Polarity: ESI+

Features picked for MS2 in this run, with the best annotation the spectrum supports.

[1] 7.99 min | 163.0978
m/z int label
54.0344 44 C3H4N+
80.0371 12 C4H4N2+•
81.0449 39 C4H5N2+
82.0527 46
95.0604 10 C5H7N2+
97.0761 21 C5H9N2+
121.0637 9
121.0762 5 C7H9N2+
122.0715 100 C6H8N3+
123.0749 6
123.0792 39 C6H9N3+•
136.0873 43 C7H10N3+
140.0822 10
163.0979 75 C8H11N4+ (precursor)
Call: Composition C8H11N4+; not identified further. (p = 1.00)

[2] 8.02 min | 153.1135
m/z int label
68.0498 12 C4H6N+
70.0654 20 C4H8N+
71.0607 17 C3H7N2+
85.0761 11 C4H9N2+
95.0604 36 C5H7N2+
97.0761 17 C5H9N2+
109.0762 15 C6H9N2+
110.0714 25 C5H8N3+
111.0792 26
111.0918 37 C6H11N2+
112.0870 100 C5H10N3+
122.0715 14 C6H8N3+
136.0873 45 C7H10N3+
153.1136 54 C7H13N4+ (precursor)
Call: Composition C7H13N4+; not identified further. (p = 1.00)

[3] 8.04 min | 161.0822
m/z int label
54.0344 16 C3H4N+
79.0293 18 C4H3N2+
80.0371 37 C4H4N2+•
81.0449 20 C4H5N2+
82.0527 21
93.0448 23 C5H5N2+
120.0559 77 C6H6N3+
121.0637 100 C6H7N3+•
122.0714 45 C6H8N3+
123.0793 20
134.0716 13 C7H8N3+
136.0873 20
138.0666 16
161.0823 80 C8H9N4+ (precursor)
Call: Composition C8H9N4+; not identified further. (p = 1.00)

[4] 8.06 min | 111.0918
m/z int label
68.0498 14 C4H6N+
69.0451 22 C3H5N2+
70.0529 7
70.0655 38 C4H8N+
71.0607 23 C3H7N2+
81.0449 6 C4H5N2+
83.0605 11 C4H7N2+
85.0762 8 C4H9N2+
88.0043 16
89.0020 6
94.0652 5 C6H8N+
95.0604 13 C5H7N2+
97.0096 6
111.0918 100 C6H11N2+ (precursor)
Call: Composition C6H11N2+; not identified further. (p = 1.00)

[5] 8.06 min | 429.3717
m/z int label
57.0704 14 C4H9+
71.0859 13 C5H11+
81.0701 7 C6H9+
85.1013 9 C6H13+
95.0857 6 C7H11+
109.1013 8 C8H13+
149.0963 12 C10H13O+
163.1118 19 C11H15O+
165.0913 100 C10H13O2+
166.0946 11
175.1120 7 C12H15O+
177.0912 13 C11H13O2+
205.1229 10 C13H17O2+
429.3727 28 C29H49O2+ (precursor)
Call: Composition C29H49O2+; not identified further. Class: Prenol lipids. (p = 0.98).
Chance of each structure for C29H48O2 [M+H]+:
Cc1c(C)c2c(c(C)c1O)CCC(C)(C=CCC(C)CCCC(C)CCCC(C)C)O2 (0.26)
something else (0.74)

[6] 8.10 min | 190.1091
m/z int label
67.0294 82 C3H3N2+
68.0328 3
80.0497 7 C5H6N+
85.0398 7
107.0605 16 C6H7N2+
108.0558 7 C5H6N3+
124.0872 6 C6H10N3+
141.0536 3
148.0873 15 C8H10N3+
149.0824 100 C7H9N4+
150.0857 7
150.1027 3
173.0826 3
190.1093 8 C9H12N5+ (precursor)
Call: Composition C9H12N5+; not identified further. (p = 0.99)

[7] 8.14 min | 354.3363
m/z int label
57.0704 42 C4H9+
69.0702 10 C5H9+
71.0858 34 C5H11+
81.0701 7 C6H9+
83.0857 8 C6H11+
85.1013 19 C6H13+
89.0597 17
95.0855 7 C7H11+
97.1012 7 C7H13+
103.0754 16 C5H11O2+
285.2788 100 C18H37O2+
286.2823 21
313.3101 51 C20H41O2+
314.3133 11
Call: Composition C22H44NO2+; not identified further. Another ion of the same compound would help confirm this. (p = 0.93)

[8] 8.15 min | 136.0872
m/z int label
54.0343 7 C3H4N+
55.0422 11
56.0500 12 C3H6N+
68.0498 11 C4H6N+
93.0448 15 C5H5N2+
94.0526 11 C5H6N2+•
95.0604 50 C5H7N2+
96.0556 18 C4H6N3+
96.0682 37
97.0761 7 C5H9N2+
109.0762 45 C6H9N2+
111.0554 22
134.0715 14
136.0873 100 C7H10N3+ (precursor)
Call: Composition C7H10N3+; not identified further. (p = 0.94)

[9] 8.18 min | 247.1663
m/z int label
81.0700 2
124.0872 100 C6H10N3+
125.0905 6
137.0825 9 C6H9N4+
148.0871 4 C8H10N3+
161.0822 18 C8H9N4+
165.1134 2
167.9937 4
179.0930 15
189.1138 2
202.1094 2
207.0879 2
220.1193 6
247.1669 2 C12H19N6+ (precursor)
Call: Composition C12H19N6+; not identified further. (p = 0.97)

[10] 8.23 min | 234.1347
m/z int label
107.0604 22 C6H7N2+
124.0872 84 C6H10N3+
125.0713 9 C6H9N2O+
125.0909 6
134.0715 8 C7H8N3+
148.0870 14 C8H10N3+
151.0325 11
175.0983 11 C9H11N4+
176.1438 11
192.1247 64 C9H14N5+
193.1282 5
216.1248 9 C11H14N5+
217.1084 31 C11H13N4O+
234.1349 100 C11H16N5O+ (precursor)
Call: Composition C11H16N5O+; not identified further. (p = 0.99)

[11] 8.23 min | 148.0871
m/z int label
66.0342 9 C4H4N+
67.0294 100 C3H3N2+
105.0699 2
106.9046 4
107.0605 16 C6H7N2+
108.0557 5 C5H6N3+
108.0683 13 C6H8N2+•
108.9044 2
109.0762 5 C6H9N2+
122.0715 7 C6H8N3+
123.9646 6
124.9680 4
130.0866 3
148.0872 36 C8H10N3+ (precursor)
Call: Composition C8H10N3+; not identified further. (p = 1.00)
